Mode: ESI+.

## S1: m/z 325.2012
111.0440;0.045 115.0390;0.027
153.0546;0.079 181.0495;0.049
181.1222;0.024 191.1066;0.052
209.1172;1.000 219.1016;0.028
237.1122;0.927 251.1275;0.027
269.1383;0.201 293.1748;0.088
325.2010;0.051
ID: Tentative composition C18H29O5+. Retention 602 s.
Peaks:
m/z 111.0440 C6H7O2+
m/z 153.0546 C8H9O3+
m/z 181.0495 C9H9O4+
m/z 191.1066 C12H15O2+
m/z 209.1172 C12H17O3+
m/z 237.1122 C13H17O4+
m/z 269.1383 C14H21O5+
m/z 293.1748 C17H25O4+
m/z 325.2010 precursor

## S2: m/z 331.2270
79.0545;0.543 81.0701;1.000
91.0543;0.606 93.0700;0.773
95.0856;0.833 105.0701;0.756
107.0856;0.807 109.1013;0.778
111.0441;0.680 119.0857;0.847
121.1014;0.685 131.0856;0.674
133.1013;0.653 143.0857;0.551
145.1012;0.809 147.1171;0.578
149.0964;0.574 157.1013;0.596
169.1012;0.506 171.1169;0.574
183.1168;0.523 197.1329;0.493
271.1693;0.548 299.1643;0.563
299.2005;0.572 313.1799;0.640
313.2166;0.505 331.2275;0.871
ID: Ion formula C21H31O3+; adduct and structure open. Retention 607 s.
Peaks:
m/z 79.0545 C6H7+
m/z 81.0701 C6H9+
m/z 91.0543 C7H7+
m/z 93.0700 C7H9+
m/z 95.0856 C7H11+
m/z 105.0701 C8H9+
m/z 107.0856 C8H11+
m/z 109.1013 C8H13+
m/z 111.0441 C6H7O2+
m/z 119.0857 C9H11+
m/z 121.1014 C9H13+
m/z 131.0856 C10H11+
m/z 133.1013 C10H13+
m/z 143.0857 C11H11+
m/z 145.1012 C11H13+
m/z 147.1171 C11H15+
m/z 149.0964 C10H13O+
m/z 157.1013 C12H13+
m/z 169.1012 C13H13+
m/z 171.1169 C13H15+
m/z 183.1168 C14H15+
m/z 197.1329 C15H17+
m/z 271.1693 C18H23O2+
m/z 299.2005 C20H27O2+
m/z 313.2166 C21H29O2+
m/z 331.2275 precursor

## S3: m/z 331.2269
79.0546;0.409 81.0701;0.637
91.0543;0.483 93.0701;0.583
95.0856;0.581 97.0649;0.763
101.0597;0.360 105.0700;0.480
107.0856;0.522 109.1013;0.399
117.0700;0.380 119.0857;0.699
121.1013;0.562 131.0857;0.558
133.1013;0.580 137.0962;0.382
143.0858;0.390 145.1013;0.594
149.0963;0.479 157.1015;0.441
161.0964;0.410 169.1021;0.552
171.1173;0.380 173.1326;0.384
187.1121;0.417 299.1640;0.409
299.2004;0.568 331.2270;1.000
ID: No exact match. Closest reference: Corticosterone, CC12CCC(=O)C=C1CCC1C2C(O)CC2(C)C(C(=O)CO)CCC12 ([M+H]+ 347.2217), shifted by -15.9949 (-O). 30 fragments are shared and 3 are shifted. That gives C21H30O3 ([M+H]+). The scaffold is a hypothesis. Retention 623 s.
Peaks:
m/z 79.0546 C6H7+
m/z 81.0701 C6H9+
m/z 91.0543 C7H7+
m/z 93.0701 C7H9+
m/z 95.0856 C7H11+
m/z 97.0649 C6H9O+
m/z 101.0597 C5H9O2+
m/z 105.0700 C8H9+
m/z 107.0856 C8H11+
m/z 117.0700 C9H9+
m/z 119.0857 C9H11+
m/z 121.1013 C9H13+
m/z 131.0857 C10H11+
m/z 133.1013 C10H13+
m/z 143.0858 C11H11+
m/z 145.1013 C11H13+
m/z 149.0963 C10H13O+
m/z 157.1015 C12H13+
m/z 161.0964 C11H13O+
m/z 169.1021 C13H13+
m/z 171.1173 C13H15+
m/z 173.1326 C13H17+
m/z 187.1121 C13H15O+
m/z 331.2270 precursor

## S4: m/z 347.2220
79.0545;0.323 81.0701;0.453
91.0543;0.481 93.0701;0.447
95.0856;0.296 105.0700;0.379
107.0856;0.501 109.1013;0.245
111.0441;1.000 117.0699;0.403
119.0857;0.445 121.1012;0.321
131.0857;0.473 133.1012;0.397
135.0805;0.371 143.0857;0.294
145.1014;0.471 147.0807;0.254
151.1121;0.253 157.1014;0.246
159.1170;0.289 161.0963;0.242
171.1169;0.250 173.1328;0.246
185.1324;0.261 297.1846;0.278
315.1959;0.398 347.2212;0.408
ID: Ion C21H31O4+, likely [M+H]+ of C21H30O4; structure open. Retention 619 s.
Peaks:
m/z 79.0545 C6H7+
m/z 81.0701 C6H9+
m/z 91.0543 C7H7+
m/z 93.0701 C7H9+
m/z 95.0856 C7H11+
m/z 105.0700 C8H9+
m/z 107.0856 C8H11+
m/z 109.1013 C8H13+
m/z 111.0441 C6H7O2+
m/z 117.0699 C9H9+
m/z 119.0857 C9H11+
m/z 121.1012 C9H13+
m/z 131.0857 C10H11+
m/z 133.1012 C10H13+
m/z 135.0805 C9H11O+
m/z 143.0857 C11H11+
m/z 145.1014 C11H13+
m/z 147.0807 C10H11O+
m/z 151.1121 C10H15O+
m/z 157.1014 C12H13+
m/z 159.1170 C12H15+
m/z 161.0963 C11H13O+
m/z 171.1169 C13H15+
m/z 173.1328 C13H17+
m/z 185.1324 C14H17+
m/z 297.1846 C20H25O2+
m/z 315.1959 C20H27O3+
m/z 347.2212 precursor

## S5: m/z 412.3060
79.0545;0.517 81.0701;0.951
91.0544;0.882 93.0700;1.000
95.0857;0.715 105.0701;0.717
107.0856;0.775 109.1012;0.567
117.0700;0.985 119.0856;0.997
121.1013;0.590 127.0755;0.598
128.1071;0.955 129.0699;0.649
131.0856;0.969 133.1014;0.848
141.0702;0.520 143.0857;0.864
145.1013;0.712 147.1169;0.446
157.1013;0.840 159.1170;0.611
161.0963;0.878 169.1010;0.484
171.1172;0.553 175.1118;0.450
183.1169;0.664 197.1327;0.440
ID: Ion formula C23H42NO5+; adduct and structure open. Retention 620 s.
Peaks:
m/z 79.0545 C6H7+
m/z 81.0701 C6H9+
m/z 91.0544 C7H7+
m/z 93.0700 C7H9+
m/z 95.0857 C7H11+
m/z 105.0701 C8H9+
m/z 107.0856 C8H11+
m/z 109.1012 C8H13+
m/z 117.0700 C9H9+
m/z 119.0856 C9H11+
m/z 121.1013 C9H13+
m/z 127.0755 C7H11O2+
m/z 129.0699 C10H9+
m/z 131.0856 C10H11+
m/z 133.1014 C10H13+
m/z 141.0702 C11H9+
m/z 143.0857 C11H11+
m/z 145.1013 C11H13+
m/z 147.1169 C11H15+
m/z 157.1013 C12H13+
m/z 159.1170 C12H15+
m/z 161.0963 C11H13O+
m/z 169.1010 C13H13+
m/z 171.1172 C13H15+
m/z 175.1118 C12H15O+
m/z 183.1169 C14H15+
m/z 197.1327 C15H17+

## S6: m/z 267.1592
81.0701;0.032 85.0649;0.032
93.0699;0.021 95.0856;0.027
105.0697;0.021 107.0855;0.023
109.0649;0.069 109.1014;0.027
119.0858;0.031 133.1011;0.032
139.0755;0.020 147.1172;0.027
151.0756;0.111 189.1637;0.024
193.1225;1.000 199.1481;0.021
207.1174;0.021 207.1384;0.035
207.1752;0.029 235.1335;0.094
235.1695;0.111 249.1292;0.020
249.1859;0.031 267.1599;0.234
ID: Ion C15H23O4+, likely [M+H]+ of C15H22O4; structure open. Retention 604 s.
Peaks:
m/z 109.0649 C7H9O+
m/z 151.0756 C9H11O2+
m/z 193.1225 C12H17O2+
m/z 235.1335 C14H19O3+
m/z 267.1599 precursor

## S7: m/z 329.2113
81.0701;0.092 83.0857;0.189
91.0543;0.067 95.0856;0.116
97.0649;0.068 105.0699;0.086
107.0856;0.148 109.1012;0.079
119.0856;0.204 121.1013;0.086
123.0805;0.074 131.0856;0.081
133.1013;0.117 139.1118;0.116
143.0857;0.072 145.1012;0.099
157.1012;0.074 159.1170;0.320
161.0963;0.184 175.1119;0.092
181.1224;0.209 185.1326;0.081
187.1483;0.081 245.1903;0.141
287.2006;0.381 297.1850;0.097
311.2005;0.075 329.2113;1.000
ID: Ion formula C21H29O3+; adduct and structure open. Retention 618 s.
Peaks:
m/z 81.0701 C6H9+
m/z 83.0857 C6H11+
m/z 91.0543 C7H7+
m/z 95.0856 C7H11+
m/z 97.0649 C6H9O+
m/z 105.0699 C8H9+
m/z 107.0856 C8H11+
m/z 109.1012 C8H13+
m/z 119.0856 C9H11+
m/z 121.1013 C9H13+
m/z 123.0805 C8H11O+
m/z 131.0856 C10H11+
m/z 133.1013 C10H13+
m/z 139.1118 C9H15O+
m/z 143.0857 C11H11+
m/z 145.1012 C11H13+
m/z 157.1012 C12H13+
m/z 159.1170 C12H15+
m/z 161.0963 C11H13O+
m/z 175.1119 C12H15O+
m/z 181.1224 C11H17O2+
m/z 185.1326 C14H17+
m/z 187.1483 C14H19+
m/z 245.1903 C17H25O+
m/z 287.2006 C19H27O2+
m/z 297.1850 C20H25O2+
m/z 311.2005 C21H27O2+
m/z 329.2113 precursor

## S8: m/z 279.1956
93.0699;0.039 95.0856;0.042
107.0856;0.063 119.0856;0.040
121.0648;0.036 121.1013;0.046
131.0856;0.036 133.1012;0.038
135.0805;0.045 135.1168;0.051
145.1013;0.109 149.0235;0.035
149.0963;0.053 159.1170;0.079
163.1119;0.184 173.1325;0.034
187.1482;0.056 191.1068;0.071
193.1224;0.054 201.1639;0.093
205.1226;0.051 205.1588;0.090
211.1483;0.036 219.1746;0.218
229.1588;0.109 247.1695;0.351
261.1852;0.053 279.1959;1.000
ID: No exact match. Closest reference: Methyl jasmonate, CCC=CCC1C(=O)CCC1CC(=O)OC ([M+H]+ 225.1485), shifted by +54.0470 (+C4H6). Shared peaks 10, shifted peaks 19. That gives C17H26O3 ([M+H]+). Treat the relationship as a lead only. Retention 606 s.
Peaks:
m/z 93.0699 C7H9+
m/z 95.0856 C7H11+
m/z 107.0856 C8H11+
m/z 119.0856 C9H11+
m/z 121.1013 C9H13+
m/z 131.0856 C10H11+
m/z 133.1012 C10H13+
m/z 135.1168 C10H15+
m/z 145.1013 C11H13+
m/z 149.0963 C10H13O+
m/z 159.1170 C12H15+
m/z 163.1119 C11H15O+
m/z 173.1325 C13H17+
m/z 187.1482 C14H19+
m/z 191.1068 C12H15O2+
m/z 193.1224 C12H17O2+
m/z 201.1639 C15H21+
m/z 205.1226 C13H17O2+
m/z 205.1588 C14H21O+
m/z 219.1746 C15H23O+
m/z 229.1588 C16H21O+
m/z 247.1695 C16H23O2+
m/z 261.1852 C17H25O2+
m/z 279.1959 precursor

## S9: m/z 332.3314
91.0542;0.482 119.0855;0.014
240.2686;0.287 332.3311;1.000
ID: Benzyl-dimethyl-tetradecylammonium, CCCCCCCCCCCCCC[N+](C)(C)Cc1ccccc1 or a close isomer (C23H42N, [M]+). Class: Benzene and substituted derivatives. Retention 606 s.
Possible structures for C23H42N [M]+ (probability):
Benzyl-dimethyl-tetradecylammonium, CCCCCCCCCCCCCC[N+](C)(C)Cc1ccccc1: 99%
other: 1%
Peaks:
m/z 91.0542 C7H7+
m/z 240.2686 C16H34N+
m/z 332.3311 precursor

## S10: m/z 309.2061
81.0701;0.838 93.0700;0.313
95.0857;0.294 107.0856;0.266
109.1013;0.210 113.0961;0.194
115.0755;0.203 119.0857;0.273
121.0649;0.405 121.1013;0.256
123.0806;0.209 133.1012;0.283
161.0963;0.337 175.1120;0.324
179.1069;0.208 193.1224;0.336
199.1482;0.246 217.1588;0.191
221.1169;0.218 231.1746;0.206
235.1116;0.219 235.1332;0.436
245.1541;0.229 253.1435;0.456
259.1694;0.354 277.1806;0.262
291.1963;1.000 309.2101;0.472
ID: Ion formula C18H29O4+; adduct and structure open. Retention 604 s.
Peaks:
m/z 81.0701 C6H9+
m/z 93.0700 C7H9+
m/z 95.0857 C7H11+
m/z 107.0856 C8H11+
m/z 109.1013 C8H13+
m/z 113.0961 C7H13O+
m/z 115.0755 C6H11O2+
m/z 119.0857 C9H11+
m/z 121.0649 C8H9O+
m/z 121.1013 C9H13+
m/z 123.0806 C8H11O+
m/z 133.1012 C10H13+
m/z 161.0963 C11H13O+
m/z 175.1120 C12H15O+
m/z 179.1069 C11H15O2+
m/z 193.1224 C12H17O2+
m/z 199.1482 C15H19+
m/z 217.1588 C15H21O+
m/z 221.1169 C13H17O3+
m/z 231.1746 C16H23O+
m/z 235.1332 C14H19O3+
m/z 245.1541 C16H21O2+
m/z 253.1435 C14H21O4+
m/z 259.1694 C17H23O2+
m/z 277.1806 C17H25O3+
m/z 291.1963 C18H27O3+

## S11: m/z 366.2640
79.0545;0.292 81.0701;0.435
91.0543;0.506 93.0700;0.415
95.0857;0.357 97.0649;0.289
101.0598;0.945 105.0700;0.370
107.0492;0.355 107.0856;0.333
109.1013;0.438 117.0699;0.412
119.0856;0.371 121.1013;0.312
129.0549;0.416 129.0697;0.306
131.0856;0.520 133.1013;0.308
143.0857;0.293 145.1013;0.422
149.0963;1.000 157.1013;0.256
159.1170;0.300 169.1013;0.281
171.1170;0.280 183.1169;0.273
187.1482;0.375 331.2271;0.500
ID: Ion C21H36NO4+, likely [M+NH4]+ of C21H32O4; structure open. Retention 609 s.
Peaks:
m/z 79.0545 C6H7+
m/z 81.0701 C6H9+
m/z 91.0543 C7H7+
m/z 93.0700 C7H9+
m/z 95.0857 C7H11+
m/z 97.0649 C6H9O+
m/z 101.0598 C5H9O2+
m/z 105.0700 C8H9+
m/z 107.0492 C7H7O+
m/z 107.0856 C8H11+
m/z 109.1013 C8H13+
m/z 117.0699 C9H9+
m/z 119.0856 C9H11+
m/z 121.1013 C9H13+
m/z 129.0549 C6H9O3+
m/z 129.0697 C10H9+
m/z 131.0856 C10H11+
m/z 133.1013 C10H13+
m/z 143.0857 C11H11+
m/z 145.1013 C11H13+
m/z 149.0963 C10H13O+
m/z 157.1013 C12H13+
m/z 159.1170 C12H15+
m/z 169.1013 C13H13+
m/z 171.1170 C13H15+
m/z 183.1169 C14H15+
m/z 187.1482 C14H19+
m/z 331.2271 C21H31O3+

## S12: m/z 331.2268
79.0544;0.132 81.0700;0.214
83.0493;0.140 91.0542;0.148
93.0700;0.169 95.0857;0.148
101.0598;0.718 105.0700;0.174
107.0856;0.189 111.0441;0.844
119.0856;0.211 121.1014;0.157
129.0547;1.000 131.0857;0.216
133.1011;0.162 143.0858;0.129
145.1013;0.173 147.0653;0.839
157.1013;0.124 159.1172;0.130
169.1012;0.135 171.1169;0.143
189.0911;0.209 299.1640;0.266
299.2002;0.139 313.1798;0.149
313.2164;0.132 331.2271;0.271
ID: Ion formula C21H31O3+; adduct and structure open. Retention 616 s.
Peaks:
m/z 79.0544 C6H7+
m/z 81.0700 C6H9+
m/z 83.0493 C5H7O+
m/z 91.0542 C7H7+
m/z 93.0700 C7H9+
m/z 95.0857 C7H11+
m/z 101.0598 C5H9O2+
m/z 105.0700 C8H9+
m/z 107.0856 C8H11+
m/z 111.0441 C6H7O2+
m/z 119.0856 C9H11+
m/z 121.1014 C9H13+
m/z 129.0547 C6H9O3+
m/z 131.0857 C10H11+
m/z 133.1011 C10H13+
m/z 143.0858 C11H11+
m/z 145.1013 C11H13+
m/z 157.1013 C12H13+
m/z 159.1172 C12H15+
m/z 169.1012 C13H13+
m/z 171.1169 C13H15+
m/z 189.0911 C12H13O2+
m/z 299.2002 C20H27O2+
m/z 313.2164 C21H29O2+
m/z 331.2271 precursor

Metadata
Source given for the study: Ocean Environmental Samples
MS platform: Q Exactive
Sample: method: Q Exactive
Data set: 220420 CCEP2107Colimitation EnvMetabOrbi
Tags: Ocean
